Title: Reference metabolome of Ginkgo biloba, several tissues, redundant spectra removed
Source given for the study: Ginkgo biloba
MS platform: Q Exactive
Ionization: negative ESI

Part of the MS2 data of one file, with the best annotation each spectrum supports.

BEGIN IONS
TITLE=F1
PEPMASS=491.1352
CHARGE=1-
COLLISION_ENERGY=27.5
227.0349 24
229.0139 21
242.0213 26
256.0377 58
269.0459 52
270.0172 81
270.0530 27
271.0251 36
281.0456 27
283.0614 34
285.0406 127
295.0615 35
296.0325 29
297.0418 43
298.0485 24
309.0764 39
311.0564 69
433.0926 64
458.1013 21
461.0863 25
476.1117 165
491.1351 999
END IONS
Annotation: Ion formula probably C27H23O9-.
Peak formulas, by exact mass: 491.1351 = precursor; 476.1117 = C26H20O9-•; 458.1013 = C26H18O8-•; 433.0926 = C24H17O8-; 311.0564 = C17H11O6-; 309.0764 = C18H13O5-; 298.0485 = C16H10O6-•; 297.0418 = C16H9O6-; 295.0615 = C17H11O5-; 285.0406 = C15H9O6-; 283.0614 = C16H11O5-; 281.0456 = C16H9O5-; 270.0530 = C15H10O5-•; 269.0459 = C15H9O5-; 256.0377 = C14H8O5-•; 227.0349 = C13H7O4-

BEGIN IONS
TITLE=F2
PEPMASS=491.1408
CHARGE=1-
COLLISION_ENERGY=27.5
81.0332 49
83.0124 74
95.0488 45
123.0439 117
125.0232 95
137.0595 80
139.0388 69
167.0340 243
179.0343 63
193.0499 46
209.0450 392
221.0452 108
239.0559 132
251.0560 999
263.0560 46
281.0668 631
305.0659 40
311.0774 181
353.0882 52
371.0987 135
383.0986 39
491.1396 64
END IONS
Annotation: C20H27O14-; most likely C20H28O14 as [M-H]-. No structure assigned. Class: Organooxygen compounds.
Peak formulas, by exact mass: 491.1396 = precursor; 371.0987 = C16H19O10-; 353.0882 = C16H17O9-; 311.0774 = C14H15O8-; 281.0668 = C13H13O7-; 263.0560 = C13H11O6-; 251.0560 = C12H11O6-; 239.0559 = C11H11O6-; 221.0452 = C11H9O5-; 209.0450 = C10H9O5-; 193.0499 = C10H9O4-; 179.0343 = C9H7O4-
Possible structures for C20H28O14 [M-H]- (probability): 49% CC(=O)c1c(O)c(C2OC(CO)C(O)C(O)C2O)c(O)c(C2OC(CO)C(O)C(O)C2O)c1O; 51% not listed

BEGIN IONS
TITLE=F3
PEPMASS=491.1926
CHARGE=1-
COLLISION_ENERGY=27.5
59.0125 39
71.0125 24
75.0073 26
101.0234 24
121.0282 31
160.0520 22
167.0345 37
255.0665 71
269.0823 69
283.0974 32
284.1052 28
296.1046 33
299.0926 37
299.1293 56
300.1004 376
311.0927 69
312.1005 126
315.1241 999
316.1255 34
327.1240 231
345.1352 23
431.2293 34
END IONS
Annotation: [M-H]- of C25H32O10. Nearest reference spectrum Massonianoside B, COc1cc(C2Oc3c(O)cc(CCCO)cc3C2CO)ccc1OC1OC(C)C(O)C(O)C1O; the fit is partial, so an isomer is as likely. Class: Phenylpropanoids and polyketides / 2-arylbenzofuran flavonoids.
Peak formulas, by exact mass: 327.1240 = C19H19O5-; 315.1241 = C18H19O5-; 312.1005 = C18H16O5-•; 300.1004 = C17H16O5-•

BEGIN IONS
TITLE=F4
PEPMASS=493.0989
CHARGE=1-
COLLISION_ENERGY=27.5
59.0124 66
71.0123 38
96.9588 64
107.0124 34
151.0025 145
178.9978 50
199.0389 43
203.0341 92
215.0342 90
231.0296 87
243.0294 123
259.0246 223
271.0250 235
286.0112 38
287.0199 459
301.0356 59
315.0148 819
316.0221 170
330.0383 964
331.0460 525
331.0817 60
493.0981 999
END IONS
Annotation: C22H21O13-; most likely C22H22O13 as [M-H]-. No structure assigned. Class: Flavonoids.
Peak formulas, by exact mass: 493.0981 = precursor; 331.0817 = C17H15O7-; 331.0460 = C16H11O8-; 330.0383 = C16H10O8-•; 316.0221 = C15H8O8-•; 301.0356 = C15H9O7-; 259.0246 = C13H7O6-; 243.0294 = C13H7O5-; 231.0296 = C12H7O5-
Possible structures for C22H22O13 [M-H]- (probability): 43% Laricitrin 3-O-glucoside, COc1cc(-c2oc3cc(O)cc(O)c3c(=O)c2OC2OC(CO)C(O)C(O)C2O)cc(O)c1O; 57% not listed

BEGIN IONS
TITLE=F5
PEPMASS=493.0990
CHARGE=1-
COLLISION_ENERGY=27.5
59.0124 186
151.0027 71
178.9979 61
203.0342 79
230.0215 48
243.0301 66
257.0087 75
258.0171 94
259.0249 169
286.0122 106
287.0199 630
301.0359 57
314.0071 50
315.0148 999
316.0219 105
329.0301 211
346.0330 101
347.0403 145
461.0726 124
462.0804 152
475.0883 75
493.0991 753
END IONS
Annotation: C22H21O13-; most likely C22H22O13 as [M-H]-. No structure assigned. Class: Flavonoids.
Peak formulas, by exact mass: 493.0991 = precursor; 475.0883 = C22H19O12-; 462.0804 = C21H18O12-•; 461.0726 = C21H17O12-; 347.0403 = C16H11O9-; 346.0330 = C16H10O9-•; 329.0301 = C16H9O8-; 316.0219 = C15H8O8-•; 301.0359 = C15H9O7-; 259.0249 = C13H7O6-; 243.0301 = C13H7O5-; 203.0342 = C11H7O4-

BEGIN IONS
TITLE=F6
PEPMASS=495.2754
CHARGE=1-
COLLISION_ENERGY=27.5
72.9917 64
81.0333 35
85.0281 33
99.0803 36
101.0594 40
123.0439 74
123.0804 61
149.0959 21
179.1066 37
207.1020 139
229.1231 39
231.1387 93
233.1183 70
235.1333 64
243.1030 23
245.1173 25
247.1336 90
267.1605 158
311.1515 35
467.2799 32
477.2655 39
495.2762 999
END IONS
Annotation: Composition C30H39O6-; not identified further.
Peak formulas, by exact mass: 495.2762 = precursor; 477.2655 = C30H37O5-; 467.2799 = C29H39O5-; 267.1605 = C15H23O4-; 247.1336 = C15H19O3-; 243.1030 = C15H15O3-; 235.1333 = C14H19O3-; 233.1183 = C14H17O3-; 231.1387 = C15H19O2-; 229.1231 = C15H17O2-; 207.1020 = C12H15O3-

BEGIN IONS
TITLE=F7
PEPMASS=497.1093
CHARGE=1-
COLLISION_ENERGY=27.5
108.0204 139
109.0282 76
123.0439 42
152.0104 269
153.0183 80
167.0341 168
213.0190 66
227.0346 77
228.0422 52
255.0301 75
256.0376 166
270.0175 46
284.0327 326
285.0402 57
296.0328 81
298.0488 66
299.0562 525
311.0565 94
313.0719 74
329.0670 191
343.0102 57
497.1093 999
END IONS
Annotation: C25H21O11-; most likely C25H22O11 as [M-H]-. No structure assigned.
Peak formulas, by exact mass: 497.1093 = precursor; 329.0670 = C17H13O7-; 313.0719 = C17H13O6-; 311.0565 = C17H11O6-; 299.0562 = C16H11O6-; 298.0488 = C16H10O6-•; 285.0402 = C15H9O6-; 284.0327 = C15H8O6-•; 256.0376 = C14H8O5-•; 227.0346 = C13H7O4-

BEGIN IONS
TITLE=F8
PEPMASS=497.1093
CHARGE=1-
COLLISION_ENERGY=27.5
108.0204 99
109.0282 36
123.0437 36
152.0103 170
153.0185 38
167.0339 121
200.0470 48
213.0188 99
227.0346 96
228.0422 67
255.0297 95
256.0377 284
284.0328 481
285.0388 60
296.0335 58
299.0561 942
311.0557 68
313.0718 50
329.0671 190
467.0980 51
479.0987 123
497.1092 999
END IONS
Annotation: C25H21O11-; most likely C25H22O11 as [M-H]-. No structure assigned.
Peak formulas, by exact mass: 497.1092 = precursor; 479.0987 = C25H19O10-; 467.0980 = C24H19O10-; 329.0671 = C17H13O7-; 313.0718 = C17H13O6-; 311.0557 = C17H11O6-; 299.0561 = C16H11O6-; 284.0328 = C15H8O6-•; 256.0377 = C14H8O5-•; 227.0346 = C13H7O4-

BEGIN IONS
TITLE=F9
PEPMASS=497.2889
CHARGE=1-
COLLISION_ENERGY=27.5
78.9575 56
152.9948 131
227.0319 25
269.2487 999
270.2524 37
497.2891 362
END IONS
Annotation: LPG 17:0, C23H47O9P, [M-H]-; lysophosphatidylglycerol by its class-specific fragments.
Peak formulas, by exact mass: 497.2891 = precursor; 269.2487 = C17H33O2-

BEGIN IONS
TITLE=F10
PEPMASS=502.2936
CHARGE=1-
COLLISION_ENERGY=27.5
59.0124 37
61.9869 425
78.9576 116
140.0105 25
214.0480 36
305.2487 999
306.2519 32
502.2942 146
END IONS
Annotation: lysophosphatidylethanolamine; LPE 20:3; C25H46NO7P; [M-H]-.
Peak formulas, by exact mass: 502.2942 = precursor; 305.2487 = C20H33O2-

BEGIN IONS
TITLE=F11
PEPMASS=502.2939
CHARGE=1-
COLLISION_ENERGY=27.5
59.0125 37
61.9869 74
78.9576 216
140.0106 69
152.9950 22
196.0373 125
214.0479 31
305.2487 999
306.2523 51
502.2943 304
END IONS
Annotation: Lipid: LPE 20:3 (C25H46NO7P, [M-H]-).
Peak formulas, by exact mass: 502.2943 = precursor; 305.2487 = C20H33O2-; 196.0373 = C5H11NO5P-

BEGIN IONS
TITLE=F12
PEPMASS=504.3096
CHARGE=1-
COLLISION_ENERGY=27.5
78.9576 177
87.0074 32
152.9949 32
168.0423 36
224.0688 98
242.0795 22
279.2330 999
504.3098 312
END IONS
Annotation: C25H47NO7P-; most likely C25H48NO7P as [M-H]-. No structure assigned. Class: Glycerophospholipids.
Peak formulas, by exact mass: 504.3098 = precursor; 279.2330 = C18H31O2-; 224.0688 = C7H15NO5P-
Possible structures for C25H48NO7P [M-H]- (probability): 13% CCCCCC=CCC=CCCCCCCCC(=O)OCC(O)COP(=O)(O)OCCN(C)C (in silico); 13% CCCCCC=CCC=CCCCCCCCC(=O)OC(CO)COP(=O)(O)OCCN(C)C; 74% not listed

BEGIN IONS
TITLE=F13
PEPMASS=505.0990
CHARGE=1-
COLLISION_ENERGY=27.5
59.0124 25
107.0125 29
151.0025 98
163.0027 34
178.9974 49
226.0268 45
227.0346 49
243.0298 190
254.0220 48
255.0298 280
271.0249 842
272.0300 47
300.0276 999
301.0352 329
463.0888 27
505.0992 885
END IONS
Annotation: Level 2: Quercetin-3-O-glucosyl-6''-acetate | C23H22O13 | [M-H]- | c1cc(O)c(O)cc1-c1oc2cc(O)cc(O)c2c(=O)c1OC1OC(COC(C)=O)C(O)C(O)C1O Isomers are not excluded. Compound class: Phenylpropanoids and polyketides > Flavonoids.
Peak formulas, by exact mass: 505.0992 = precursor; 301.0352 = C15H9O7-; 300.0276 = C15H8O7-•; 243.0298 = C13H7O5-; 227.0346 = C13H7O4-

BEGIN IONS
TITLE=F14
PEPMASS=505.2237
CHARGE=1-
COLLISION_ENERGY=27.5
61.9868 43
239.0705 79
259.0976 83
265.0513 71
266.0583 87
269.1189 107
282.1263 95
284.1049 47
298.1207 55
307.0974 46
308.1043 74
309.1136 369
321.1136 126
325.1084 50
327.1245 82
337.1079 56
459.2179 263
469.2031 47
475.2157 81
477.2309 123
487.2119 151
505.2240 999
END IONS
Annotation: Composition C30H33O7-; not identified further.
Peak formulas, by exact mass: 505.2240 = precursor; 487.2119 = C30H31O6-; 469.2031 = C30H29O5-; 459.2179 = C29H31O5-; 337.1079 = C20H17O5-; 327.1245 = C19H19O5-; 325.1084 = C19H17O5-; 321.1136 = C20H17O4-; 309.1136 = C19H17O4-; 307.0974 = C19H15O4-; 298.1207 = C18H18O4-•; 284.1049 = C17H16O4-•; 282.1263 = C18H18O3-•; 269.1189 = C17H17O3-; 266.0583 = C16H10O4-•; 265.0513 = C16H9O4-; 259.0976 = C15H15O4-

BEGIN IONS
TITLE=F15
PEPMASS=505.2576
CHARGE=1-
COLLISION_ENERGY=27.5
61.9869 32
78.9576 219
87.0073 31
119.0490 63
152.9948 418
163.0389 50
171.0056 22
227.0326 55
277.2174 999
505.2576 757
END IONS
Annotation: Level 3: LPG 18:3 | C24H43O9P | [M-H]-.
Peak formulas, by exact mass: 505.2576 = precursor; 277.2174 = C18H29O2-; 227.0326 = C6H12O7P-

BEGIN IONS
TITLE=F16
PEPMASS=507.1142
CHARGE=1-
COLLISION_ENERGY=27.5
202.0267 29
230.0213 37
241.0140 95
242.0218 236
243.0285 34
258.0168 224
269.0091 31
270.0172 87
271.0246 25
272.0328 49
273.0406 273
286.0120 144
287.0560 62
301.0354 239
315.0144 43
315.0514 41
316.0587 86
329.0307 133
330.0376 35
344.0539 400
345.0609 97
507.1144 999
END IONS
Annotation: C23H23O13-; most likely C23H24O13 as [M-H]-. No structure assigned. Class: Flavonoids.
Peak formulas, by exact mass: 507.1144 = precursor; 345.0609 = C17H13O8-; 344.0539 = C17H12O8-•; 329.0307 = C16H9O8-; 316.0587 = C16H12O7-•; 315.0514 = C16H11O7-; 301.0354 = C15H9O7-; 287.0560 = C15H11O6-; 273.0406 = C14H9O6-; 272.0328 = C14H8O6-•
Possible structures for C23H24O13 [M-H]- (probability): 10% Syringetin-3-O-glucoside, COc1cc(-c2oc3cc(O)cc(O)c3c(=O)c2OC2OC(CO)C(O)C(O)C2O)cc(OC)c1O; 90% not listed

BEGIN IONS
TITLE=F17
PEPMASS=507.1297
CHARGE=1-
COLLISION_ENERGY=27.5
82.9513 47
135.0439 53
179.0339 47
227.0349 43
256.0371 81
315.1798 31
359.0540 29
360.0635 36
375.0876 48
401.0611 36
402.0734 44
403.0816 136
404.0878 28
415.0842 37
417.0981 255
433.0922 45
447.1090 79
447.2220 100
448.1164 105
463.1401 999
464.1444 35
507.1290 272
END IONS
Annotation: C27H23O10-; most likely C27H24O10 as [M-H]-. No structure assigned.
Peak formulas, by exact mass: 507.1290 = precursor; 463.1401 = C26H23O8-; 448.1164 = C25H20O8-•; 447.1090 = C25H19O8-; 433.0922 = C24H17O8-; 417.0981 = C24H17O7-; 403.0816 = C23H15O7-; 375.0876 = C22H15O6-; 227.0349 = C13H7O4-

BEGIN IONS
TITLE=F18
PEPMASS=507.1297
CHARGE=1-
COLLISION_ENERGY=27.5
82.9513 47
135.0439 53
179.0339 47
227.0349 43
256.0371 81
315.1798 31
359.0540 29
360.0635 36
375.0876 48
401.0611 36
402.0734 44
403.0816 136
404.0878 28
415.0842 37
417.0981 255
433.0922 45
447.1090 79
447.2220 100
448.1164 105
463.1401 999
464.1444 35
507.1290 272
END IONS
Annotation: C27H23O10-; most likely C27H24O10 as [M-H]-. No structure assigned.
Peak formulas, by exact mass: 507.1290 = precursor; 463.1401 = C26H23O8-; 448.1164 = C25H20O8-•; 447.1090 = C25H19O8-; 433.0922 = C24H17O8-; 417.0981 = C24H17O7-; 403.0816 = C23H15O7-; 375.0876 = C22H15O6-; 227.0349 = C13H7O4-

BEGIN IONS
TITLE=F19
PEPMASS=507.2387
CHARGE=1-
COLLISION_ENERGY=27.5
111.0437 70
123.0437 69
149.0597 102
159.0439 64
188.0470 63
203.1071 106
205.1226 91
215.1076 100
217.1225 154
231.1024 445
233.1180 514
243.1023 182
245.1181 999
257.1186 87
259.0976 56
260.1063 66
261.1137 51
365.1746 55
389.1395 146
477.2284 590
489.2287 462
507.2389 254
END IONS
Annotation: Composition C30H35O7-; not identified further.
Peak formulas, by exact mass: 507.2389 = precursor; 489.2287 = C30H33O6-; 477.2284 = C29H33O6-; 389.1395 = C24H21O5-; 261.1137 = C15H17O4-; 259.0976 = C15H15O4-; 257.1186 = C16H17O3-; 245.1181 = C15H17O3-; 243.1023 = C15H15O3-; 233.1180 = C14H17O3-; 231.1024 = C14H15O3-; 215.1076 = C14H15O2-; 203.1071 = C13H15O2-

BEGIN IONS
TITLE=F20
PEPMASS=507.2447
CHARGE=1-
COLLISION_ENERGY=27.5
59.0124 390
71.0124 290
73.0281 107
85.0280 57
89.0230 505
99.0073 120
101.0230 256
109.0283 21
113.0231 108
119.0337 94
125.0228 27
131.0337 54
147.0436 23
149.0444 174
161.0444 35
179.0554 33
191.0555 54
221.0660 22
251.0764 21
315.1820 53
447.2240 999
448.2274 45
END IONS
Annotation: Level 2: C21H36O10 | [M+CH3COO]- | CC(C)=CCCC(C)=CCOC1OC(COC2OCC(O)(CO)C2O)C(O)C(O)C1O Stereochemistry is not determined. (Lipids and lipid-like molecules > Prenol lipids).
Peak formulas, by exact mass: 447.2240 = C21H35O10-; 191.0555 = C7H11O6-; 179.0554 = C6H11O6-

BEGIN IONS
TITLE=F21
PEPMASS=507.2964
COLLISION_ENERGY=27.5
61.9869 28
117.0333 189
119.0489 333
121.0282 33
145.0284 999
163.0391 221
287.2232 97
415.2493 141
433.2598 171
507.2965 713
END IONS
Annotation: Unassigned.

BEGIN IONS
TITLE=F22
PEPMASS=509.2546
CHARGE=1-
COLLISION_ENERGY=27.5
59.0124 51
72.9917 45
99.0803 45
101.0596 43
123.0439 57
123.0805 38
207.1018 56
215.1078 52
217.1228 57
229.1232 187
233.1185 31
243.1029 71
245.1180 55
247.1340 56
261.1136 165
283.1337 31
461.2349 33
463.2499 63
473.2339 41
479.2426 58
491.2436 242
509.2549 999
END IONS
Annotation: Composition C30H37O7-; not identified further.
Peak formulas, by exact mass: 509.2549 = precursor; 491.2436 = C30H35O6-; 473.2339 = C30H33O5-; 463.2499 = C29H35O5-; 461.2349 = C29H33O5-; 283.1337 = C18H19O3-; 261.1136 = C15H17O4-; 247.1340 = C15H19O3-; 245.1180 = C15H17O3-; 243.1029 = C15H15O3-; 233.1185 = C14H17O3-; 229.1232 = C15H17O2-; 217.1228 = C14H17O2-; 215.1078 = C14H15O2-

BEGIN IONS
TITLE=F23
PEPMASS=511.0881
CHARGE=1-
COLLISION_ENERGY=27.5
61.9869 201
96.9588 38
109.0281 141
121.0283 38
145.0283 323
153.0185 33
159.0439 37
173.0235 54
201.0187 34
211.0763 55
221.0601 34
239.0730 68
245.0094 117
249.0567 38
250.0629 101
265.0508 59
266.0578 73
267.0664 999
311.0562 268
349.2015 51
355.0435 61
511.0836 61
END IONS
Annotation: Composition C25H19O12-; not identified further.
Peak formulas, by exact mass: 511.0836 = precursor; 311.0562 = C17H11O6-; 267.0664 = C16H11O4-; 265.0508 = C16H9O4-; 250.0629 = C16H10O3-•; 211.0763 = C14H11O2-

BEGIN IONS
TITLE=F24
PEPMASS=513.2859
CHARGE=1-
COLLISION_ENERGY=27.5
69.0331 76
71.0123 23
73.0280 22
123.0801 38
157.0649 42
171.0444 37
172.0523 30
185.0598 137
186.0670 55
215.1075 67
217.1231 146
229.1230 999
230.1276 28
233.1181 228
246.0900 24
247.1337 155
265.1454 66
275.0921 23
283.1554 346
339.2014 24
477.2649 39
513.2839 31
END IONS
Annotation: Composition C30H41O7-; not identified further. Class: Prenol lipids.
Peak formulas, by exact mass: 513.2839 = precursor; 283.1554 = C15H23O5-; 265.1454 = C15H21O4-; 247.1337 = C15H19O3-; 233.1181 = C14H17O3-; 229.1230 = C15H17O2-; 217.1231 = C14H17O2-; 215.1075 = C14H15O2-

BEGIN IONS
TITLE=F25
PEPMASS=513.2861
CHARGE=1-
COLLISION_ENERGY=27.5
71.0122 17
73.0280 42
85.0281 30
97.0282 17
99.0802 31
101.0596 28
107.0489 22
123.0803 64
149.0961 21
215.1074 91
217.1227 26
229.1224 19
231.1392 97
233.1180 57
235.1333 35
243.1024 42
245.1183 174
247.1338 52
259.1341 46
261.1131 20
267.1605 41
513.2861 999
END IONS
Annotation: Composition C30H41O7-; not identified further.
Peak formulas, by exact mass: 513.2861 = precursor; 267.1605 = C15H23O4-; 261.1131 = C15H17O4-; 259.1341 = C16H19O3-; 247.1338 = C15H19O3-; 245.1183 = C15H17O3-; 243.1024 = C15H15O3-; 235.1333 = C14H19O3-; 233.1180 = C14H17O3-; 231.1392 = C15H19O2-; 217.1227 = C14H17O2-; 215.1074 = C14H15O2-
